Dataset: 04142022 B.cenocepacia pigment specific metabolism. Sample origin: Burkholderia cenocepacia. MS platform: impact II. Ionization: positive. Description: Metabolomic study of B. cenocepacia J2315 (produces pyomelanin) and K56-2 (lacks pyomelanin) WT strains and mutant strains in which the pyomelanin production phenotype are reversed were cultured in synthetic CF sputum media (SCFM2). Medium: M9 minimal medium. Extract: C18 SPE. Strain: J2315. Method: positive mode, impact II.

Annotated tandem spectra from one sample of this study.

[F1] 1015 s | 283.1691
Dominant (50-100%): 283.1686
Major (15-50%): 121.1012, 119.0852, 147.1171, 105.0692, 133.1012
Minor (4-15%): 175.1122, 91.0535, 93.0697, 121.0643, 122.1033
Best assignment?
Composition C19H23O2+; not identified further.
Peak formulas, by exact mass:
  283.1686: C19H23O2+ precursor
  175.1122: C12H15O+
  147.1171: C11H15+
  133.1012: C10H13+
  121.1012: C9H13+
  121.0643: C8H9O+
  119.0852: C9H11+
  105.0692: C8H9+
  93.0697: C7H9+
  91.0535: C7H7+

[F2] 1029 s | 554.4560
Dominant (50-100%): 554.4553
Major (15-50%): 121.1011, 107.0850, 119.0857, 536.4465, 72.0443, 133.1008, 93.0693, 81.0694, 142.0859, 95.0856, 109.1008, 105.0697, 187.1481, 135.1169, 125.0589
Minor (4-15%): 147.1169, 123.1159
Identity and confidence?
Composition C36H60NO3+; not identified further.
Peak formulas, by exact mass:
  554.4553: C36H60NO3+ precursor
  536.4465: C36H58NO2+ (loss of H2O)
  187.1481: C14H19+
  147.1169: C11H15+
  142.0859: C7H12NO2+
  135.1169: C10H15+
  133.1008: C10H13+
  125.0589: C7H9O2+
  123.1159: C9H15+
  121.1011: C9H13+
  119.0857: C9H11+
  109.1008: C8H13+
  107.0850: C8H11+
  105.0697: C8H9+
  95.0856: C7H11+
  93.0693: C7H9+
  81.0694: C6H9+
  72.0443: C3H6NO+

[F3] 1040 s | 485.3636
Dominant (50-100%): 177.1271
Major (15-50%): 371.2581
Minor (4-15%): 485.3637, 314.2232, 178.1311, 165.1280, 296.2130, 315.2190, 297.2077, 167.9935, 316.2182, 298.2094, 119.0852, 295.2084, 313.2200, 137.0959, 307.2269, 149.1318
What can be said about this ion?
Unassigned.

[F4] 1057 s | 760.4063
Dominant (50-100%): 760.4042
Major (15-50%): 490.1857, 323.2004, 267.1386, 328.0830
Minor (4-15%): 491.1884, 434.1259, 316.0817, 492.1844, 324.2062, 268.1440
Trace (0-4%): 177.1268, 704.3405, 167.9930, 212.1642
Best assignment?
Unassigned.

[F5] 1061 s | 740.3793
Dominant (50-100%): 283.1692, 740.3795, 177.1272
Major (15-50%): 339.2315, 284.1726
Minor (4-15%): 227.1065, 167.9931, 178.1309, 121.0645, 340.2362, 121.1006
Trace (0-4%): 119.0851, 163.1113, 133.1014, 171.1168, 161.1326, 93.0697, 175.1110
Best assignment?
Unassigned.

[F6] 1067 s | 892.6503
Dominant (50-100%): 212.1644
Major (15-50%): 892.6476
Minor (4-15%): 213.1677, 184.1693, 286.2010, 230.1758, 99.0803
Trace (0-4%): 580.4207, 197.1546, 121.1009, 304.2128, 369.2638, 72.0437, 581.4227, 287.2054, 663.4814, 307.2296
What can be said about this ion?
No annotation.

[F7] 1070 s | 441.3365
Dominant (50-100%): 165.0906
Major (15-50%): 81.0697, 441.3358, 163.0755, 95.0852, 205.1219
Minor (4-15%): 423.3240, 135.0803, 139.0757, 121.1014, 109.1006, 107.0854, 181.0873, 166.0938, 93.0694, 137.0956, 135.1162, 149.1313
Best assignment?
Composition C29H45O3+; not identified further. Likely class: Prenol lipids.
Peak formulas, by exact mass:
  441.3358: C29H45O3+ precursor
  423.3240: C29H43O2+ (loss of H2O)
  205.1219: C13H17O2+
  165.0906: C10H13O2+
  163.0755: C10H11O2+
  149.1313: C11H17+
  139.0757: C8H11O2+
  137.0956: C9H13O+
  135.1162: C10H15+
  135.0803: C9H11O+
  121.1014: C9H13+
  109.1006: C8H13+
  107.0854: C8H11+
  95.0852: C7H11+
  93.0694: C7H9+
  81.0697: C6H9+

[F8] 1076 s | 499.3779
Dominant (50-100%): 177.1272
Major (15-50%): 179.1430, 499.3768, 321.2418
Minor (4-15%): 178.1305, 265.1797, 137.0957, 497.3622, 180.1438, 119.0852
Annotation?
Formula only (level 4): ion C32H51O4+; adduct uncertain.
Peak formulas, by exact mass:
  499.3768: C32H51O4+ precursor
  321.2418: C20H33O3+
  265.1797: C16H25O3+
  179.1430: C12H19O+
  177.1272: C12H17O+
  137.0957: C9H13O+
  119.0852: C9H11+

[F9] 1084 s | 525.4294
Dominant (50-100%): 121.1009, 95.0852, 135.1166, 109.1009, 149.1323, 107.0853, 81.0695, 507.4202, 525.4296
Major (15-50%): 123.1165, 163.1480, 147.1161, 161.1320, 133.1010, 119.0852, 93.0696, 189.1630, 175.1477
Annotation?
Ion formula probably C35H57O3+.
Peak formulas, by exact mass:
  525.4296: C35H57O3+ precursor
  507.4202: C35H55O2+ (loss of H2O)
  189.1630: C14H21+
  175.1477: C13H19+
  163.1480: C12H19+
  161.1320: C12H17+
  149.1323: C11H17+
  147.1161: C11H15+
  135.1166: C10H15+
  133.1010: C10H13+
  123.1165: C9H15+
  121.1009: C9H13+
  119.0852: C9H11+
  109.1009: C8H13+
  107.0853: C8H11+
  95.0852: C7H11+
  93.0696: C7H9+
  81.0695: C6H9+
